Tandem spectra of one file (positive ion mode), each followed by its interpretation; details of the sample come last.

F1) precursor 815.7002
86.0964:2
104.1071:1
184.0734:100 = C5H15NO4P+
185.0765:3
186.0781:1
ID: [M+H]+ of SM 42:1;O2, C47H95N2O6P (rule-based lipid annotation).

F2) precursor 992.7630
282.2783:13 = C18H36NO+
307.7864:7
650.6438:100 = C42H84NO3+
668.6508:37
963.6412:7
ID: Composition C54H106NO14+; not identified further.

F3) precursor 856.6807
67.9257:3
106.8649:4
184.0734:100 = C5H15NO4P+
253.0255:5 = C11H10O5P+
661.4837:5 = C36H70O8P+
ID: Composition C49H95NO8P+; not identified further.

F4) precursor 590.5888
66.0185:3
76.9934:4
119.0195:3
185.0536:4
236.2376:44 = C16H30N+
238.2544:6
250.2527:100 = C17H32N+
264.2692:18 = C18H34N+
268.2641:15 = C17H34NO+
361.0366:4
438.1605:4
464.7767:4
532.9095:4
590.5854:9 = precursor
ID: Ion C39H76NO2+, likely [M+H-H2O]+ of C39H77NO3; structure open.

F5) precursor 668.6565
57.0703:1
60.0447:33 = C2H6NO+
74.0606:1
95.0853:1
106.1232:1
187.1440:1
252.2693:2
264.2690:23 = C18H34N+
265.2526:6 = C18H33O+
282.2793:39 = C18H36NO+
300.2899:35 = C18H38NO2+
318.2995:12 = C18H40NO3+
327.6615:2
368.3878:11 = C24H50NO+
632.6337:13 = C42H82NO2+
650.6448:100 = C42H84NO3+
668.6526:11 = precursor
ID: Composition C42H86NO4+; not identified further.

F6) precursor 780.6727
103.0966:2
164.0087:4
250.2542:18 = C17H32N+
252.2689:4
252.9670:2
264.2686:100 = C18H34N+
264.2957:5
278.2837:4 = C19H36N+
282.2795:5 = C18H36NO+
384.3128:3
542.0444:3
600.6052:12
602.4163:3
602.5200:3
602.6198:5
618.6166:10 = C41H80NO2+
683.3578:3
737.5438:4
772.5971:3
780.6665:16 = precursor
ID: Ion C47H90NO7+, likely [M+H-H2O]+ of C47H91NO8; structure open.

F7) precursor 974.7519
191.9364:2
252.2677:3 = C17H34N+
264.2403:4
264.2685:100 = C18H34N+
264.2955:4
282.2803:9
324.9692:3
368.3872:3
416.7605:3
569.2599:2
574.2482:3
602.6304:3
610.9811:3
614.6214:14 = C42H80NO+
632.6339:31 = C42H82NO2+
775.4506:3
803.6696:3
956.7405:5 = C54H102NO12+
ID: Level 3: C54H103NO13 | [M+H]+ | Hex2Cer 18:1;O2/24:0 or isomer.

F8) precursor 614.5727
104.9742:7
245.0456:7
254.1068:9
286.9011:7
313.2737:100 = C19H37O3+
341.3059:66 = C21H41O3+
408.7648:7
579.5316:63
ID: Fragments are those of a diacylglycerol. Mass fits DG 16:0_18:0, C37H72O5, as [M+NH4]+. Branching and the place of the chain on the backbone are not determined.

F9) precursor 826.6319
84.8648:7
184.0738:11 = C5H15NO4P+
239.2108:9
397.3672:75 = C25H49O3+
469.4581:10
685.6131:100 = C45H81O4+
ID: Composition C47H89NO8P+; not identified further.

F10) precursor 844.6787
86.0967:1
184.0734:100 = C5H15NO4P+
229.8666:1
844.6672:3
ID: Ion C48H95NO8P+, likely [M+H]+ of C48H94NO8P; structure open.

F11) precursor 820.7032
70.9087:9
83.0337:9
169.1158:10
264.2688:91 = C18H34N+
273.1914:12
292.2997:100 = C20H38N+
293.3045:11
640.6378:15 = C44H82NO+
658.6504:13 = C44H84NO2+
ID: Ion C50H94NO7+, likely [M+H-H2O]+ of C50H95NO8; structure open.

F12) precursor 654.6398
60.0447:14 = C2H6NO+
286.2730:11 = C17H36NO2+
318.7880:10
561.7908:12
636.6288:100 = C41H82NO3+
ID: Composition C41H84NO4+; not identified further.

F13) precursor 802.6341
65.9489:6
142.9569:7
160.1544:6
184.0737:35 = C5H15NO4P+
197.8167:10
251.3052:7
265.2546:8
279.0933:8
343.0635:7
661.6127:100 = C43H81O4+
ID: Composition C45H89NO8P+; not identified further.

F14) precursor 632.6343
252.2690:11 = C17H34N+
264.2687:100 = C18H34N+
265.2716:2
282.2792:13 = C18H36NO+
614.6249:4 = C42H80NO+
632.6368:6 = precursor
ID: Composition C42H82NO2+; not identified further. Likely class: Sphingolipids.

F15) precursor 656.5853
58.9747:5
79.9415:5
84.1002:6
239.2357:7
262.2525:8 = C18H32N+
290.2858:8 = C20H36N+
355.2838:9 = C21H39O4+
383.3156:100 = C23H43O4+
397.1879:8
551.5068:46 = C38H65NO+•
642.4833:7
ID: Composition C39H78NO6+; not identified further.

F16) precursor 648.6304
57.0704:1
245.2277:1
250.2539:4 = C17H32N+
262.2529:100 = C18H32N+
280.2634:15 = C18H34NO+
368.3883:2
442.2962:2
600.6089:2
612.6117:7
630.6203:10 = C42H80NO2+
645.3563:1
ID: Ion C42H82NO3+, likely [M+H]+ of C42H81NO3; structure open.

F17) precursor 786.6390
98.9885:7
102.8661:7
121.9775:7
184.0731:64 = C5H15NO4P+
218.2014:7
339.2898:100 = C21H39O3+
395.3518:25 = C25H47O3+
448.3553:14 = C24H51NO4P+
590.4947:8
ID: Composition C45H89NO7P+; not identified further.

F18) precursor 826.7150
113.0298:23
220.9821:26
264.2685:100 = C18H34N+
278.2842:95 = C19H36N+
281.7624:29
646.6450:34
ID: Fragments are those of a hexosylceramide. Mass fits HexCer 43:1;O2, C49H95NO8, as [M+H]+.

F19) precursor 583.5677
51.0456:3
57.0339:7 = C3H5O+
57.0701:25 = C4H9+
71.0856:22 = C5H11+
83.0850:4
85.1012:22 = C6H13+
275.9381:4
313.2736:100 = C19H37O3+
324.2169:4
399.0041:4
400.1032:3
538.3661:4
565.5527:15
ID: Composition C37H75O4+; not identified further.

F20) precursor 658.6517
59.0494:5 = C3H7O+
153.9539:5
198.7953:4
252.2675:5
264.2682:100 = C18H34N+
282.2787:10 = C18H36NO+
292.2998:88 = C20H38N+
372.7007:5
410.2290:5
584.5709:7
615.7499:6
632.3028:6
658.6520:7 = precursor
ID: Composition C44H84NO2+; not identified further.

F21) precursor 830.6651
93.8598:7
95.0854:6 = C7H11+
155.8913:8
235.9484:8
689.6433:100 = C45H85O4+
827.5865:8
ID: Fragments are those of a phosphatidylethanolamine. Mass fits PE 42:1, C47H92NO8P, as [M+H]+. Sum composition; the individual chains are not resolved.

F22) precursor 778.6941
59.0499:11 = C3H7O+
79.0075:10
89.1032:10
109.1020:12 = C8H13+
116.1437:100
264.8436:10
507.4418:26 = C32H59O4+
535.4695:22
635.7236:11
664.9690:11
ID: Composition C48H92NO6+; not identified further.

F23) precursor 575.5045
55.0546:3 = C4H7+
57.0701:3 = C4H9+
67.0544:15 = C5H7+
69.0701:14 = C5H9+
71.0855:2 = C5H11+
81.0701:23 = C6H9+
83.0857:21 = C6H11+
95.0855:25 = C7H11+
97.1012:15 = C7H13+
107.0858:3 = C8H11+
109.1014:19 = C8H13+
111.1170:4 = C8H15+
121.1011:17 = C9H13+
123.1171:8 = C9H15+
135.1172:13 = C10H15+
137.1330:3 = C10H17+
149.1327:8 = C11H17+
151.1482:2 = C11H19+
219.2095:3
237.2215:9 = C16H29O+
265.2537:15 = C18H33O+
575.5035:100 = precursor
ID: Composition C37H67O4+; not identified further.

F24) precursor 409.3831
78.0295:5
81.0703:9 = C6H9+
87.9107:6
95.0857:11 = C7H11+
109.1013:29 = C8H13+
123.1166:10 = C9H15+
149.1329:7 = C11H17+
259.2425:7 = C19H31+
271.2424:7 = C20H31+
409.3832:100 = precursor
ID: Composition C30H49+; not identified further.

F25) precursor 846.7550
67.0544:4
69.0701:10 = C5H9+
81.0699:19 = C6H9+
83.0857:9 = C6H11+
95.0858:16 = C7H11+
97.1012:7 = C7H13+
109.1013:10 = C8H13+
121.1014:12 = C9H13+
123.1171:8 = C9H15+
149.1324:8 = C11H17+
180.1017:21 = C10H14NO2+
220.1338:9 = C13H18NO2+
237.2214:10 = C16H29O+
311.2561:8
339.2888:9 = C21H39O3+
521.4571:4
547.4727:92 = C35H63O4+
549.4881:52 = C35H65O4+
573.4854:12
575.5037:100 = C37H67O4+
601.5185:29 = C39H69O4+
603.5313:10
ID: Composition C53H100NO6+; not identified further.

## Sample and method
Organism or sample type: Homo sapiens
Mass spectrometer: Thermo Q Exactive Orbitrap
Strain: LNCaP AI
Material: LNCaP AI cells
Method: positive polarity, reversed-phase C18
Extract: butanol-methanol (1:1)
Sample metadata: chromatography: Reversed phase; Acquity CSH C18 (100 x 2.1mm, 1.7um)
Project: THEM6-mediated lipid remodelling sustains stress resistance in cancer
